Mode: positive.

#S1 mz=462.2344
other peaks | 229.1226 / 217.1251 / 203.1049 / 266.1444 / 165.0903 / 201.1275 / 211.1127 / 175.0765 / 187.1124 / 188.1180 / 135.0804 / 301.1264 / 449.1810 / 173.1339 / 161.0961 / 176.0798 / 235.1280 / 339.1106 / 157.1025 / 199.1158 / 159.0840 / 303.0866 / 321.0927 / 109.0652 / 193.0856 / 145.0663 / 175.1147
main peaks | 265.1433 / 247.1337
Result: C21H36NO10+; most likely C21H32O10 as [M+NH4]+. No structure assigned. Class: Prenol lipids. Confidence 0.93. It comes off at 2.0 min.
Chance of each structure for C21H32O10 [M+NH4]+: dihydrophaseic acid 4-O-glucoside, CC(C=CC1(O)C2(C)COC1(C)CC(OC1OC(CO)C(O)C(O)C1O)C2)=CC(=O)O, p=42% | CC1C2(OC3OC(CO)C(O)C(O)C3O)CC34CC(=O)OC3(CC(O)C4C)C1(C)CO2, p=11% | something else, p=47%
Peaks: 109.0652 C7H9O+ | 135.0804 C9H11O+ | 145.0663 C10H9O+ | 157.1025 C12H13+ | 161.0961 C11H13O+ | 173.1339 C13H17+ | 175.0765 C11H11O2+ | 187.1124 C13H15O+ | 193.0856 C11H13O3+ | 201.1275 C14H17O+ | 211.1127 C15H15O+ | 229.1226 C15H17O2+ | 247.1337 C15H19O3+ | 265.1433 C15H21O4+

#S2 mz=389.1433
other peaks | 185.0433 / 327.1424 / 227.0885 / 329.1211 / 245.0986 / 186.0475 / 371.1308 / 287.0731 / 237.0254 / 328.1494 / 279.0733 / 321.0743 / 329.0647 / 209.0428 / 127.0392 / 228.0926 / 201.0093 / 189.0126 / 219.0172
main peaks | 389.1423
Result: C15H26NaO10+; most likely C15H26O10 as [M+Na]+. No structure assigned. Confidence 0.93. It comes off at 2.1 min.
Chance of each structure for C15H26O10 [M+Na]+: CC(C)OC1OC(COC(=O)CC(C)(O)CC(=O)O)C(O)C(O)C1O, p=14% | CC(C)OC1OC(CO)C(OC(=O)CC(C)(O)CC(=O)O)C(O)C1O, p=14% | something else, p=72%
Peaks: 127.0392 C6H7O3+ | 185.0433 C6H10NaO5+ | 209.0428 C8H10NaO5+ | 237.0254 C7H9O9+ | 279.0733 C10H15O9+ | 327.1424 C14H24NaO7+ loss of CH2O3 | 329.1211 C13H22NaO8+ loss of C2H4O2 | 371.1308 C15H24NaO9+ loss of H2O | 389.1423 C15H26NaO10+ (precursor)

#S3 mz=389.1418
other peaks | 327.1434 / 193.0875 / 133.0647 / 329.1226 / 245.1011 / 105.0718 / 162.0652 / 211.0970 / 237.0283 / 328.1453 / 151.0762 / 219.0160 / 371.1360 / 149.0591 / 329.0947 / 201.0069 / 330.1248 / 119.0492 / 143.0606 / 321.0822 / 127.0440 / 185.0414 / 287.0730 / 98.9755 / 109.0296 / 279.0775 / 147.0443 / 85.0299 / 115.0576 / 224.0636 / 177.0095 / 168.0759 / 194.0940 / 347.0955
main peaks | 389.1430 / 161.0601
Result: C15H26NaO10+; most likely C15H26O10 as [M+Na]+. No structure assigned. Confidence 0.94. It comes off at 2.7 min.
Chance of each structure for C15H26O10 [M+Na]+: CC(C)OC1OC(COC(=O)CC(C)(O)CC(=O)O)C(O)C(O)C1O, p=38% | CC(C)OC1OC(CO)C(OC(=O)CC(C)(O)CC(=O)O)C(O)C1O, p=10% | something else, p=52%
Peaks: 119.0492 C8H7O+ | 133.0647 C9H9O+ | 149.0591 C7H10NaO2+ | 151.0762 C9H11O2+ | 161.0601 C10H9O2+ | 193.0875 C11H13O3+ | 211.0970 C11H15O4+ | 219.0160 C7H7O8+ | 245.1011 C9H18NaO6+ | 327.1434 C14H24NaO7+ loss of CH2O3 | 329.1226 C13H22NaO8+ loss of C2H4O2 | 389.1430 C15H26NaO10+ (precursor)

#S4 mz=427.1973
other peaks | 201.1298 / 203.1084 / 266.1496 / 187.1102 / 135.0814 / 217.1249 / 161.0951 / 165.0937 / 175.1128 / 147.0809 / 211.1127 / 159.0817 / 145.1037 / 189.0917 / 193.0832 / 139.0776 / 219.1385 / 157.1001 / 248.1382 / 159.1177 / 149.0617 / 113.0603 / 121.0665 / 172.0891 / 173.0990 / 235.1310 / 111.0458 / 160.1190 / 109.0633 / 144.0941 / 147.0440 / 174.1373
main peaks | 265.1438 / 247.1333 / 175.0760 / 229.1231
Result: C21H31O9+; most likely C21H30O9 as [M+H]+. No structure assigned. Confidence 0.92. It comes off at 2.0 min.
Peaks: 113.0603 C6H9O2+ | 121.0665 C8H9O+ | 135.0814 C9H11O+ | 147.0440 C9H7O2+ | 147.0809 C10H11O+ | 159.0817 C11H11O+ | 159.1177 C12H15+ | 175.0760 C11H11O2+ | 175.1128 C12H15O+ | 189.0917 C12H13O2+ | 203.1084 C13H15O2+ | 211.1127 C15H15O+ | 217.1249 C14H17O2+ | 219.1385 C14H19O2+ | 229.1231 C15H17O2+ | 247.1333 C15H19O3+ | 265.1438 C15H21O4+

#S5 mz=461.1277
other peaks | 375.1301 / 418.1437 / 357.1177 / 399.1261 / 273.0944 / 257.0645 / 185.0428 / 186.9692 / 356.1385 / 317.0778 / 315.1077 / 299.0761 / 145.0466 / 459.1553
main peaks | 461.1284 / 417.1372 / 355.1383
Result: C17H26NaO13+; most likely C17H26O13 as [M+Na]+. No structure assigned. Confidence 0.96. It comes off at 2.8 min.
Peaks: 185.0428 C6H10NaO5+ | 257.0645 C9H14NaO7+ | 273.0944 C10H18NaO7+ | 299.0761 C11H16NaO8+ | 355.1383 C15H24NaO8+ | 399.1261 C16H24NaO10+ loss of CH2O3 | 417.1372 C16H26NaO11+ loss of CO2 | 461.1284 C17H26NaO13+ (precursor)

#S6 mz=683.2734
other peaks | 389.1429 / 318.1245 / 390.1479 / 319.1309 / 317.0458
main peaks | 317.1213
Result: No annotation. It comes off at 2.1 min.

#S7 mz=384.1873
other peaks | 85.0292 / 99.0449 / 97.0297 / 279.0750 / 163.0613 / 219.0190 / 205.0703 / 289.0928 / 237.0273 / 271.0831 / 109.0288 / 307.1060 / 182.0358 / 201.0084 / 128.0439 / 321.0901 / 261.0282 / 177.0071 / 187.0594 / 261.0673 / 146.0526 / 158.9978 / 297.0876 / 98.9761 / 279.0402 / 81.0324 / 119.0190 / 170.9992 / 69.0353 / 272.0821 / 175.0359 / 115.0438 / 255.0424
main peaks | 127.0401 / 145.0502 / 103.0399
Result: C15H30NO10+; most likely C15H26O10 as [M+NH4]+. No structure assigned. Class: Saccharolipids. Confidence 0.96. It comes off at 2.1 min.
Chance of each structure for C15H26O10 [M+NH4]+: CC(C)OC1OC(COC(=O)CC(C)(O)CC(=O)O)C(O)C(O)C1O, p=11% | CC(C)OC1OC(CO)C(OC(=O)CC(C)(O)CC(=O)O)C(O)C1O, p=11% | something else, p=78%
Peaks: 85.0292 C4H5O2+ | 97.0297 C5H5O2+ | 99.0449 C5H7O2+ | 103.0399 C4H7O3+ | 109.0288 C6H5O2+ | 127.0401 C6H7O3+ | 145.0502 C6H9O4+ | 163.0613 C6H11O5+ | 271.0831 C12H15O7+ | 289.0928 C12H17O8+ loss of C3H13NO2 | 307.1060 C12H19O9+ loss of C3H11NO

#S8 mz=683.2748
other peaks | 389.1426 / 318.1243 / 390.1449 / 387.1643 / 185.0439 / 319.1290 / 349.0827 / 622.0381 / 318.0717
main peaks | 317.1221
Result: No confident match or formula. It comes off at 2.2 min.

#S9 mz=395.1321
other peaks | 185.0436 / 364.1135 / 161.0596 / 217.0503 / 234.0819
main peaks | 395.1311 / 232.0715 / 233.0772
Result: C17H24O9, seen as [M+Na]+. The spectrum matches Syringin, COc1cc(C=CCO)cc(OC)c1OC1OC(CO)C(O)C(O)C1O (MSI level 2). A positional isomer or stereoisomer could give the same spectrum. Belongs to Organic oxygen compounds / Organooxygen compounds. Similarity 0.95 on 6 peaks. It comes off at 2.6 min.
Peaks: 185.0436 C6H10NaO5+ | 217.0503 C12H9O4+ | 232.0715 C11H13NaO4+• | 364.1135 C16H21NaO8+• | 395.1311 C17H24NaO9+ (precursor)

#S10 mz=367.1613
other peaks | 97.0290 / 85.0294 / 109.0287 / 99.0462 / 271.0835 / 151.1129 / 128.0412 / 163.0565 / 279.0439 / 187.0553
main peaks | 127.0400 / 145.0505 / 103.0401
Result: C15H27O10+; most likely C15H26O10 as [M+H]+. No structure assigned. Class: Saccharolipids. Confidence 0.96. It comes off at 2.1 min.
Peaks: 85.0294 C4H5O2+ | 97.0290 C5H5O2+ | 103.0401 C4H7O3+ | 109.0287 C6H5O2+ | 127.0400 C6H7O3+ | 145.0505 C6H9O4+ | 151.1129 C10H15O+ | 271.0835 C12H15O7+ loss of C3H12O3

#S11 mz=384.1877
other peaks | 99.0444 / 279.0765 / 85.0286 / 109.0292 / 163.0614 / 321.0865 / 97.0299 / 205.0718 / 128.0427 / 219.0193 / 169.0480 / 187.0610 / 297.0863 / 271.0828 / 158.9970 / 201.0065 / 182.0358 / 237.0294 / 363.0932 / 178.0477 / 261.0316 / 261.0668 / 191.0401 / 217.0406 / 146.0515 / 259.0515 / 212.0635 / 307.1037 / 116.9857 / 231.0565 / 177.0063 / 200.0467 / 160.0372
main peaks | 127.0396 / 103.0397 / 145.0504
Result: C15H30NO10+; most likely C15H26O10 as [M+NH4]+. No structure assigned. Class: Saccharolipids. Confidence 0.99. It comes off at 2.7 min.
Chance of each structure for C15H26O10 [M+NH4]+: CC(C)OC1OC(COC(=O)CC(C)(O)CC(=O)O)C(O)C(O)C1O, p=13% | CC(C)OC1OC(CO)C(OC(=O)CC(C)(O)CC(=O)O)C(O)C1O, p=7% | something else, p=80%
Peaks: 85.0286 C4H5O2+ | 97.0299 C5H5O2+ | 99.0444 C5H7O2+ | 103.0397 C4H7O3+ | 109.0292 C6H5O2+ | 127.0396 C6H7O3+ | 145.0504 C6H9O4+ | 163.0614 C6H11O5+ | 187.0610 C8H11O5+ | 205.0718 C8H13O6+ | 271.0828 C12H15O7+

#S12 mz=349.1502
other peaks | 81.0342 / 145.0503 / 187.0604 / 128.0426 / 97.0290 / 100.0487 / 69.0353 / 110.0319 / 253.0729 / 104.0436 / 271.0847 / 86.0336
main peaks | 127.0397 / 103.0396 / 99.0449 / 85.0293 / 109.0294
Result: Ion formula C15H25O9+; adduct and structure open. Confidence 1.00. It comes off at 2.7 min.
Chance of each structure for C15H26O10 [M+H-H2O]+: CC(C)OC1OC(COC(=O)CC(C)(O)CC(=O)O)C(O)C(O)C1O, p=30% | CC(C)OC1OC(CO)C(OC(=O)CC(C)(O)CC(=O)O)C(O)C1O, p=7% | something else, p=63%
Peaks: 81.0342 C5H5O+ | 85.0293 C4H5O2+ | 97.0290 C5H5O2+ | 99.0449 C5H7O2+ | 103.0396 C4H7O3+ | 109.0294 C6H5O2+ | 127.0397 C6H7O3+ | 145.0503 C6H9O4+ | 187.0604 C8H11O5+

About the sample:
Source given for the study: food metagenome
Acquired on: maXis
Extract: ethanol-water (19:1)
Setting: solid material, frozen
Method: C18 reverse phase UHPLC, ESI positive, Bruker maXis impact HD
Material: Lime_raw
Food category: food_source_plant
Project: GFOP - Food - Beverage - Data set 1
